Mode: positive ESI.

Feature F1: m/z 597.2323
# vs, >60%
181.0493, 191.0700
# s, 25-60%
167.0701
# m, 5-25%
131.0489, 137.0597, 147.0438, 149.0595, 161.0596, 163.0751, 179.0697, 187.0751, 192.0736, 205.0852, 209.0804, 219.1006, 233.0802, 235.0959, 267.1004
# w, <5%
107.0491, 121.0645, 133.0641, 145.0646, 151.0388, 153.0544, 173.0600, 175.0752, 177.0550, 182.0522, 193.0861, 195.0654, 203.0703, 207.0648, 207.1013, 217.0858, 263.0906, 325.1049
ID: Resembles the [M+H]+ spectrum of HDPP-syringaresinol (COc1cc(C(=O)C(CO)Oc2c(OC)cc(C3OCC4C(c5cc(OC)c(O)c(OC)c5)OCC34)cc2OC)cc(OC)c1O, m/z 643.2385); the precursor differs by -CH2O2. Likely C32H36O11, observed as [M+H]+. The scaffold is a hypothesis. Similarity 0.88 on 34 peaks. Elutes at 9.9 min.
Peak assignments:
m/z 267.1004 C17H15O3+
m/z 263.0906 C14H15O5+
m/z 235.0959 C13H15O4+
m/z 233.0802 C13H13O4+
m/z 219.1006 C13H15O3+
m/z 217.0858 C13H13O3+
m/z 209.0804 C11H13O4+
m/z 207.0648 C11H11O4+
m/z 205.0852 C12H13O3+
m/z 203.0703 C12H11O3+
m/z 195.0654 C10H11O4+
m/z 193.0861 C11H13O3+
m/z 191.0700 C11H11O3+
m/z 187.0751 C12H11O2+
m/z 181.0493 C9H9O4+
m/z 179.0697 C10H11O3+
m/z 175.0752 C11H11O2+
m/z 173.0600 C11H9O2+
m/z 167.0701 C9H11O3+
m/z 163.0751 C10H11O2+
m/z 161.0596 C10H9O2+
m/z 153.0544 C8H9O3+
m/z 151.0388 C8H7O3+
m/z 149.0595 C9H9O2+
m/z 145.0646 C10H9O+
m/z 137.0597 C8H9O2+
m/z 133.0641 C9H9O+
m/z 131.0489 C9H7O+
m/z 121.0645 C8H9O+
m/z 107.0491 C7H7O+

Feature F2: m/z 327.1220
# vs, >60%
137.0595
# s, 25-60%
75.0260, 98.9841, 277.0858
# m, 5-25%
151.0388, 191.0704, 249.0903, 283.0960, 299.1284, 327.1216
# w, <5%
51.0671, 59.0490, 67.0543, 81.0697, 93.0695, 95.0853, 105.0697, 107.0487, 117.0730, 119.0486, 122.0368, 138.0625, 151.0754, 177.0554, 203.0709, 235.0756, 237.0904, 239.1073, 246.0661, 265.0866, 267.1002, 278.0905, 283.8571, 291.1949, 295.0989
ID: Ion formula C19H19O5+; adduct and structure open. (p = 0.97). Elutes at 9.8 min.
Peak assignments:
m/z 327.1216 C19H19O5+ precursor
m/z 299.1284 C18H19O4+
m/z 283.0960 C17H15O4+
m/z 277.0858 C18H13O3+
m/z 249.0903 C17H13O2+
m/z 191.0704 C11H11O3+
m/z 151.0388 C8H7O3+
m/z 137.0595 C8H9O2+
m/z 95.0853 C7H11+

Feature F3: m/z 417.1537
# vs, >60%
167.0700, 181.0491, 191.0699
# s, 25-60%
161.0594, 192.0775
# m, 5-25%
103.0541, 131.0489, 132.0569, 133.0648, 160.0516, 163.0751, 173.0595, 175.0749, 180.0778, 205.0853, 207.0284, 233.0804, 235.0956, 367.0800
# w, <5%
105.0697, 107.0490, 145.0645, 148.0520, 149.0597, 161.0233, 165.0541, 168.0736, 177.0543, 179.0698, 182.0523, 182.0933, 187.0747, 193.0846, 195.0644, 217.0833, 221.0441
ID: Ion formula probably C22H25O8+. (p = 0.84). Elutes at 9.8 min.
Peak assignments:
m/z 235.0956 C13H15O4+
m/z 233.0804 C13H13O4+
m/z 207.0284 C10H7O5+
m/z 205.0853 C12H13O3+
m/z 192.0775 C11H12O3+•
m/z 191.0699 C11H11O3+
m/z 181.0491 C9H9O4+
m/z 177.0543 C10H9O3+
m/z 175.0749 C11H11O2+
m/z 173.0595 C11H9O2+
m/z 167.0700 C9H11O3+
m/z 165.0541 C9H9O3+
m/z 163.0751 C10H11O2+
m/z 161.0594 C10H9O2+
m/z 160.0516 C10H8O2+•
m/z 149.0597 C9H9O2+
m/z 145.0645 C10H9O+
m/z 133.0648 C9H9O+
m/z 132.0569 C9H8O+•
m/z 131.0489 C9H7O+
m/z 107.0490 C7H7O+
m/z 103.0541 C8H7+

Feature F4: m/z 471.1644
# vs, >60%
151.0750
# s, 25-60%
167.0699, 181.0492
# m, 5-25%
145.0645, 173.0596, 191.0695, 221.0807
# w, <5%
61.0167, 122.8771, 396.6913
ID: Ion formula probably C25H27O9+. (p = 0.81). Elutes at 9.9 min.
Peak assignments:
m/z 221.0807 C12H13O4+
m/z 191.0695 C11H11O3+
m/z 181.0492 C9H9O4+
m/z 173.0596 C11H9O2+
m/z 167.0699 C9H11O3+
m/z 151.0750 C9H11O2+
m/z 145.0645 C10H9O+

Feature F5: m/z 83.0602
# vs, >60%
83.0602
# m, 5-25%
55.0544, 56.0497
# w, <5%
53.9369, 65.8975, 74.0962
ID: Likely formula C4H6N2 ([M+H]+, ion C4H7N2+). (p = 0.95). Elutes at 9.9 min.
Ranked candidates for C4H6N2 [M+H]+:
Fomepizole, Cc1cn[nH]c1 (0.38)
4-methylimidazole, Cc1cnc[nH]1 (0.07)
none of these (0.55)
Peak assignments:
m/z 83.0602 C4H7N2+ precursor
m/z 56.0497 C3H6N+

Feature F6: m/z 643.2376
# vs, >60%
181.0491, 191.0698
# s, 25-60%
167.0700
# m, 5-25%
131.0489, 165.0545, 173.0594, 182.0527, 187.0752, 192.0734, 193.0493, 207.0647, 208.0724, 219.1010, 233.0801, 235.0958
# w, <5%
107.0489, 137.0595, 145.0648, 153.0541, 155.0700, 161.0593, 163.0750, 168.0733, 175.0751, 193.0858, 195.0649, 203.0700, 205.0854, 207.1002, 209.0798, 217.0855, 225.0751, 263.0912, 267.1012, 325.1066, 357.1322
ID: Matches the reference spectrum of HDPP-syringaresinol. Formula C33H38O13, ion [M+H]+, structure COc1cc(C(=O)C(CO)Oc2c(OC)cc(C3OCC4C(c5cc(OC)c(O)c(OC)c5)OCC34)cc2OC)cc(OC)c1O. Elutes at 9.9 min.
Peak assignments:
m/z 357.1322 C20H21O6+
m/z 325.1066 C19H17O5+
m/z 267.1012 C17H15O3+
m/z 263.0912 C14H15O5+
m/z 235.0958 C13H15O4+
m/z 233.0801 C13H13O4+
m/z 225.0751 C11H13O5+
m/z 219.1010 C13H15O3+
m/z 217.0855 C13H13O3+
m/z 209.0798 C11H13O4+
m/z 207.0647 C11H11O4+
m/z 205.0854 C12H13O3+
m/z 203.0700 C12H11O3+
m/z 195.0649 C10H11O4+
m/z 193.0858 C11H13O3+
m/z 191.0698 C11H11O3+
m/z 187.0752 C12H11O2+
m/z 181.0491 C9H9O4+
m/z 175.0751 C11H11O2+
m/z 173.0594 C11H9O2+
m/z 167.0700 C9H11O3+
m/z 165.0545 C9H9O3+
m/z 163.0750 C10H11O2+
m/z 161.0593 C10H9O2+
m/z 155.0700 C8H11O3+
m/z 153.0541 C8H9O3+
m/z 145.0648 C10H9O+
m/z 137.0595 C8H9O2+
m/z 131.0489 C9H7O+
m/z 107.0489 C7H7O+

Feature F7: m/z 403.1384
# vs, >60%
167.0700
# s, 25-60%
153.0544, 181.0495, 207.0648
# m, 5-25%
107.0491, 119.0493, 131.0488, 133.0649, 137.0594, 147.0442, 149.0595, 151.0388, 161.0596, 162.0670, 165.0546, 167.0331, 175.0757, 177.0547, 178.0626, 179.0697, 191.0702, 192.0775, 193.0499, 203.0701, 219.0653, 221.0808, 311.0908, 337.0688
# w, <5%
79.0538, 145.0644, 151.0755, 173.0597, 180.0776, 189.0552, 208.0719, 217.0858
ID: Ion formula C21H23O8+; adduct and structure open. (p = 1.00). Elutes at 9.9 min.
Peak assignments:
m/z 337.0688 C19H13O6+
m/z 311.0908 C18H15O5+
m/z 221.0808 C12H13O4+
m/z 219.0653 C12H11O4+
m/z 207.0648 C11H11O4+
m/z 203.0701 C12H11O3+
m/z 193.0499 C10H9O4+
m/z 192.0775 C11H12O3+•
m/z 191.0702 C11H11O3+
m/z 189.0552 C11H9O3+
m/z 181.0495 C9H9O4+
m/z 179.0697 C10H11O3+
m/z 178.0626 C10H10O3+•
m/z 177.0547 C10H9O3+
m/z 175.0757 C11H11O2+
m/z 173.0597 C11H9O2+
m/z 167.0700 C9H11O3+
m/z 167.0331 C8H7O4+
m/z 165.0546 C9H9O3+
m/z 162.0670 C10H10O2+•
m/z 161.0596 C10H9O2+
m/z 153.0544 C8H9O3+
m/z 151.0388 C8H7O3+
m/z 149.0595 C9H9O2+
m/z 147.0442 C9H7O2+
m/z 137.0594 C8H9O2+
m/z 133.0649 C9H9O+
m/z 131.0488 C9H7O+
m/z 119.0493 C8H7O+
m/z 107.0491 C7H7O+

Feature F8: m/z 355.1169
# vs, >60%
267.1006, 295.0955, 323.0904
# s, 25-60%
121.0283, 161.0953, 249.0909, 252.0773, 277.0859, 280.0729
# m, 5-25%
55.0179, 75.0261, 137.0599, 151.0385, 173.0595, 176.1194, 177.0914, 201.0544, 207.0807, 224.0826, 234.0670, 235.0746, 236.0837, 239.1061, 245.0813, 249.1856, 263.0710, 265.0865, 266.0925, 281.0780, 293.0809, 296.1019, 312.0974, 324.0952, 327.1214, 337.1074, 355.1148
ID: Ion formula C20H19O6+; adduct and structure open. (p = 0.91). Elutes at 9.8 min.
Peak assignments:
m/z 355.1148 C20H19O6+ precursor
m/z 337.1074 C20H17O5+
m/z 327.1214 C19H19O5+
m/z 323.0904 C19H15O5+
m/z 295.0955 C18H15O4+
m/z 293.0809 C18H13O4+
m/z 280.0729 C17H12O4+•
m/z 277.0859 C18H13O3+
m/z 267.1006 C17H15O3+
m/z 265.0865 C17H13O3+
m/z 263.0710 C17H11O3+
m/z 252.0773 C16H12O3+•
m/z 249.0909 C17H13O2+
m/z 245.0813 C14H13O4+
m/z 239.1061 C16H15O2+
m/z 235.0746 C16H11O2+
m/z 234.0670 C16H10O2+•
m/z 207.0807 C15H11O+
m/z 201.0544 C12H9O3+
m/z 177.0914 C11H13O2+
m/z 173.0595 C11H9O2+
m/z 161.0953 C11H13O+
m/z 151.0385 C8H7O3+
m/z 137.0599 C8H9O2+
m/z 121.0283 C7H5O2+
m/z 55.0179 C3H3O+

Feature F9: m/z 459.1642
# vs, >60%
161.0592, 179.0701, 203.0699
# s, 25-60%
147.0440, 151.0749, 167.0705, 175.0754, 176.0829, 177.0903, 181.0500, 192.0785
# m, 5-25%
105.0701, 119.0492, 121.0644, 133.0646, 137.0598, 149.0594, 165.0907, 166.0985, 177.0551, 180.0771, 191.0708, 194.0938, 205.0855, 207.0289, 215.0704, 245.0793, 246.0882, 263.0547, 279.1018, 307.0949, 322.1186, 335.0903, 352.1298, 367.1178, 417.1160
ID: Likely formula C24H26O9 ([M+H]+, ion C24H27O9+). (p = 0.81). Elutes at 9.8 min.
Peak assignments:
m/z 417.1160 C21H21O9+
m/z 367.1178 C21H19O6+
m/z 322.1186 C20H18O4+•
m/z 307.0949 C19H15O4+
m/z 279.1018 C18H15O3+
m/z 263.0547 C13H11O6+
m/z 215.0704 C13H11O3+
m/z 207.0289 C10H7O5+
m/z 205.0855 C12H13O3+
m/z 203.0699 C12H11O3+
m/z 192.0785 C11H12O3+•
m/z 191.0708 C11H11O3+
m/z 181.0500 C9H9O4+
m/z 180.0771 C10H12O3+•
m/z 179.0701 C10H11O3+
m/z 177.0903 C11H13O2+
m/z 177.0551 C10H9O3+
m/z 176.0829 C11H12O2+•
m/z 175.0754 C11H11O2+
m/z 167.0705 C9H11O3+
m/z 166.0985 C10H14O2+•
m/z 165.0907 C10H13O2+
m/z 161.0592 C10H9O2+
m/z 151.0749 C9H11O2+
m/z 149.0594 C9H9O2+
m/z 147.0440 C9H7O2+
m/z 137.0598 C8H9O2+
m/z 133.0646 C9H9O+
m/z 121.0644 C8H9O+
m/z 119.0492 C8H7O+
m/z 105.0701 C8H9+

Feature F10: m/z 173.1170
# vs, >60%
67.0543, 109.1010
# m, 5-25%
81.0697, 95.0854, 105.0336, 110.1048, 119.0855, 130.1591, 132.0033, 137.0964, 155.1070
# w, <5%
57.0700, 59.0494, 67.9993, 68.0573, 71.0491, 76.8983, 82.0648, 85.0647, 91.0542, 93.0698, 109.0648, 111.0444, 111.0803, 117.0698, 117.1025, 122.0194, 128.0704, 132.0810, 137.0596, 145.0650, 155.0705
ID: Ion formula C9H17O3+; adduct and structure open. (p = 1.00). Elutes at 9.9 min.
Peak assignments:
m/z 155.1070 C9H15O2+
m/z 137.0964 C9H13O+
m/z 119.0855 C9H11+
m/z 109.1010 C8H13+
m/z 95.0854 C7H11+
m/z 81.0697 C6H9+
m/z 67.0543 C5H7+

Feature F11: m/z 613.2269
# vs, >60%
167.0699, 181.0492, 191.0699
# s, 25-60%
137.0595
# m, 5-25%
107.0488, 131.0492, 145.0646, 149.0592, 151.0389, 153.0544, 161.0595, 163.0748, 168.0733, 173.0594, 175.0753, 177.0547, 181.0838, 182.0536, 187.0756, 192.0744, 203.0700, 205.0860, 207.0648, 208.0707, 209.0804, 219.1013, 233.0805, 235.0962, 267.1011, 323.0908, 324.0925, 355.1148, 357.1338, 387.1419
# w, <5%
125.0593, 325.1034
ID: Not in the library, but it fragments like HDPP-syringaresinol (COc1cc(C(=O)C(CO)Oc2c(OC)cc(C3OCC4C(c5cc(OC)c(O)c(OC)c5)OCC34)cc2OC)cc(OC)c1O) offset by -30.0106 = -CH2O. That gives C32H36O12 ([M+H]+). The scaffold is a hypothesis. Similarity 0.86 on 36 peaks. Elutes at 9.9 min.
Peak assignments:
m/z 387.1419 C21H23O7+
m/z 357.1338 C20H21O6+
m/z 267.1011 C17H15O3+
m/z 235.0962 C13H15O4+
m/z 233.0805 C13H13O4+
m/z 219.1013 C13H15O3+
m/z 209.0804 C11H13O4+
m/z 207.0648 C11H11O4+
m/z 205.0860 C12H13O3+
m/z 203.0700 C12H11O3+
m/z 191.0699 C11H11O3+
m/z 187.0756 C12H11O2+
m/z 181.0492 C9H9O4+
m/z 177.0547 C10H9O3+
m/z 175.0753 C11H11O2+
m/z 173.0594 C11H9O2+
m/z 167.0699 C9H11O3+
m/z 163.0748 C10H11O2+
m/z 161.0595 C10H9O2+
m/z 153.0544 C8H9O3+
m/z 151.0389 C8H7O3+
m/z 149.0592 C9H9O2+
m/z 145.0646 C10H9O+
m/z 137.0595 C8H9O2+
m/z 131.0492 C9H7O+
m/z 125.0593 C7H9O2+
m/z 107.0488 C7H7O+

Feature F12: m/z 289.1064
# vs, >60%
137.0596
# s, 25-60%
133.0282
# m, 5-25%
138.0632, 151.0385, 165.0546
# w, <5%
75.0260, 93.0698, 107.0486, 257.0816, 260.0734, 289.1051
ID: Likely formula C16H16O5 ([M+H]+, ion C16H17O5+). Class: Stilbenes. (p = 0.98). Elutes at 9.8 min.
Ranked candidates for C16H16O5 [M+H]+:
1,2-bis(4-hydroxy-3-methoxyphenyl)ethanone, COc1cc(CC(=O)c2ccc(O)c(OC)c2)ccc1O (0.16)
COc1ccc(C(=O)Cc2ccc(O)c(OC)c2)c(O)c1 (0.03)
none of these (0.81)
Peak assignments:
m/z 289.1051 C16H17O5+ precursor
m/z 165.0546 C9H9O3+
m/z 151.0385 C8H7O3+
m/z 137.0596 C8H9O2+
m/z 133.0282 C8H5O2+

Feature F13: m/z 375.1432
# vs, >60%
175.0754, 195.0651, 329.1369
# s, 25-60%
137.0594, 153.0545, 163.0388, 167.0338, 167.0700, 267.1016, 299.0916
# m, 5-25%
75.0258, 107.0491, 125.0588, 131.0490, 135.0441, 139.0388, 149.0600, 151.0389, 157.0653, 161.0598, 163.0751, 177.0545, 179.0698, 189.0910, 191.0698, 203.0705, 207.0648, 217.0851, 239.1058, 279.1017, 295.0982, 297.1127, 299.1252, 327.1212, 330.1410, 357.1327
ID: Likely formula C20H22O7 ([M+H]+, ion C20H23O7+). (p = 0.90). Elutes at 9.8 min.
Ranked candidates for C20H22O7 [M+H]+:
Nortrachelogenin, COc1cc(CC2COC(=O)C2(O)Cc2ccc(O)c(OC)c2)ccc1O (0.19)
thujaplicatin, COc1cc(CC2COC(=O)C2Cc2cc(O)c(O)c(OC)c2)ccc1O (0.03)
none of these (0.78)
Peak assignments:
m/z 357.1327 C20H21O6+
m/z 329.1369 C19H21O5+
m/z 327.1212 C19H19O5+
m/z 299.0916 C17H15O5+
m/z 297.1127 C18H17O4+
m/z 279.1017 C18H15O3+
m/z 267.1016 C17H15O3+
m/z 239.1058 C16H15O2+
m/z 217.0851 C13H13O3+
m/z 207.0648 C11H11O4+
m/z 203.0705 C12H11O3+
m/z 195.0651 C10H11O4+
m/z 191.0698 C11H11O3+
m/z 189.0910 C12H13O2+
m/z 179.0698 C10H11O3+
m/z 177.0545 C10H9O3+
m/z 175.0754 C11H11O2+
m/z 167.0700 C9H11O3+
m/z 167.0338 C8H7O4+
m/z 163.0751 C10H11O2+
m/z 163.0388 C9H7O3+
m/z 161.0598 C10H9O2+
m/z 157.0653 C11H9O+
m/z 153.0545 C8H9O3+
m/z 151.0389 C8H7O3+
m/z 149.0600 C9H9O2+
m/z 139.0388 C7H7O3+
m/z 137.0594 C8H9O2+
m/z 135.0441 C8H7O2+
m/z 131.0490 C9H7O+
m/z 125.0588 C7H9O2+
m/z 107.0491 C7H7O+

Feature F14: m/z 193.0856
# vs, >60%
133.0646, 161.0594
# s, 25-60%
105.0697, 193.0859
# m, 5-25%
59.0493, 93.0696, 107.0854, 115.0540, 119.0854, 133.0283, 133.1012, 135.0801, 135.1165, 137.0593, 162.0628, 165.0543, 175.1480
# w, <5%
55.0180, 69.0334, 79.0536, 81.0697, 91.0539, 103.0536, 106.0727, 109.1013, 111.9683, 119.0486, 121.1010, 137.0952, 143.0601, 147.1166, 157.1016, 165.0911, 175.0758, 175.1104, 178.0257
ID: Ion formula C11H13O3+; adduct and structure open. (p = 1.00). Elutes at 9.9 min.
Peak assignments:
m/z 193.0859 C11H13O3+ precursor
m/z 165.0543 C9H9O3+
m/z 161.0594 C10H9O2+
m/z 137.0593 C8H9O2+
m/z 135.0801 C9H11O+
m/z 133.0646 C9H9O+
m/z 133.0283 C8H5O2+
m/z 119.0854 C9H11+
m/z 115.0540 C9H7+
m/z 107.0854 C8H11+
m/z 105.0697 C8H9+
m/z 93.0696 C7H9+
m/z 59.0493 C3H7O+

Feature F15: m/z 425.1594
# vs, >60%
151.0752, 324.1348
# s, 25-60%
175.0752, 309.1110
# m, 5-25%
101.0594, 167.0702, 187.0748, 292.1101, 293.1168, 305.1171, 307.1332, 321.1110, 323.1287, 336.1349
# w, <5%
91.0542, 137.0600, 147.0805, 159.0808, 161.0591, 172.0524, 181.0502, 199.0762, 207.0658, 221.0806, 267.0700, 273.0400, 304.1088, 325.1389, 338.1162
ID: Ion formula probably C24H25O7+. (p = 0.63). Elutes at 10.0 min.
Peak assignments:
m/z 336.1349 C21H20O4+•
m/z 324.1348 C20H20O4+•
m/z 323.1287 C20H19O4+
m/z 321.1110 C20H17O4+
m/z 309.1110 C19H17O4+
m/z 307.1332 C20H19O3+
m/z 305.1171 C20H17O3+
m/z 293.1168 C19H17O3+
m/z 187.0748 C12H11O2+
m/z 175.0752 C11H11O2+
m/z 167.0702 C9H11O3+
m/z 161.0591 C10H9O2+
m/z 151.0752 C9H11O2+
m/z 101.0594 C5H9O2+

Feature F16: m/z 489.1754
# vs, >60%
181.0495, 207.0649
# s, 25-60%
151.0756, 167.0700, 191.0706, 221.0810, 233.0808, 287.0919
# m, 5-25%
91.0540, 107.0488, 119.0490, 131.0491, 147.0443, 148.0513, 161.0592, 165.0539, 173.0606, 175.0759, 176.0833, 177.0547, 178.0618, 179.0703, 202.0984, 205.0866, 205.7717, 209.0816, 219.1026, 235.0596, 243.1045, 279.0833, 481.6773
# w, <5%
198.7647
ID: Ion formula probably C25H29O10+. (p = 0.84). Elutes at 9.9 min.
Peak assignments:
m/z 287.0919 C16H15O5+
m/z 235.0596 C12H11O5+
m/z 233.0808 C13H13O4+
m/z 221.0810 C12H13O4+
m/z 207.0649 C11H11O4+
m/z 205.0866 C12H13O3+
m/z 202.0984 C13H14O2+•
m/z 191.0706 C11H11O3+
m/z 181.0495 C9H9O4+
m/z 179.0703 C10H11O3+
m/z 177.0547 C10H9O3+
m/z 175.0759 C11H11O2+
m/z 167.0700 C9H11O3+
m/z 165.0539 C9H9O3+
m/z 161.0592 C10H9O2+
m/z 151.0756 C9H11O2+
m/z 147.0443 C9H7O2+
m/z 131.0491 C9H7O+
m/z 119.0490 C8H7O+
m/z 107.0488 C7H7O+
m/z 91.0540 C7H7+

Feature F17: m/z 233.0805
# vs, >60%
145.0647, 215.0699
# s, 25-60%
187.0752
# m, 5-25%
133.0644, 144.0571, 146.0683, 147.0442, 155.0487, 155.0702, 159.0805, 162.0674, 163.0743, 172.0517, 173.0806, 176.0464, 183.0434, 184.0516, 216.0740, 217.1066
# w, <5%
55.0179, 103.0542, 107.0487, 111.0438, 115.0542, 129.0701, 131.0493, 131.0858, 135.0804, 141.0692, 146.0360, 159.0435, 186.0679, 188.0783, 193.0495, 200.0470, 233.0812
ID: Ion formula C13H13O4+; adduct and structure open. (p = 1.00). Elutes at 10.0 min.
Peak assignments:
m/z 233.0812 C13H13O4+ precursor
m/z 215.0699 C13H11O3+
m/z 187.0752 C12H11O2+
m/z 183.0434 C12H7O2+
m/z 176.0464 C10H8O3+•
m/z 163.0743 C10H11O2+
m/z 162.0674 C10H10O2+•
m/z 159.0805 C11H11O+
m/z 155.0487 C11H7O+
m/z 147.0442 C9H7O2+
m/z 145.0647 C10H9O+
m/z 144.0571 C10H8O+•
m/z 133.0644 C9H9O+

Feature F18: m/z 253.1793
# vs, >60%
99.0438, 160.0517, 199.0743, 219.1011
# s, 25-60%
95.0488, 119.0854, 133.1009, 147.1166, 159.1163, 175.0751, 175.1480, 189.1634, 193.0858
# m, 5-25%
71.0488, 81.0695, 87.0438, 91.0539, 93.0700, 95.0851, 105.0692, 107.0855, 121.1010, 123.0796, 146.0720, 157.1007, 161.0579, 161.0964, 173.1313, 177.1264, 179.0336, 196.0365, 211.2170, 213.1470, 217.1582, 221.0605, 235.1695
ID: Ion formula C15H25O3+; adduct and structure open. (p = 0.99). Elutes at 9.8 min.
Peak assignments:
m/z 235.1695 C15H23O2+
m/z 217.1582 C15H21O+
m/z 189.1634 C14H21+
m/z 177.1264 C12H17O+
m/z 175.1480 C13H19+
m/z 173.1313 C13H17+
m/z 159.1163 C12H15+
m/z 157.1007 C12H13+
m/z 147.1166 C11H15+
m/z 133.1009 C10H13+
m/z 123.0796 C8H11O+
m/z 121.1010 C9H13+
m/z 119.0854 C9H11+
m/z 107.0855 C8H11+
m/z 105.0692 C8H9+
m/z 99.0438 C5H7O2+
m/z 95.0851 C7H11+
m/z 95.0488 C6H7O+
m/z 93.0700 C7H9+
m/z 91.0539 C7H7+
m/z 87.0438 C4H7O2+
m/z 81.0695 C6H9+
m/z 71.0488 C4H7O+

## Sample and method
The study covers: Aspergillaceae sp., Meruliaceae sp.
MS platform: Q Exactive Plus
Run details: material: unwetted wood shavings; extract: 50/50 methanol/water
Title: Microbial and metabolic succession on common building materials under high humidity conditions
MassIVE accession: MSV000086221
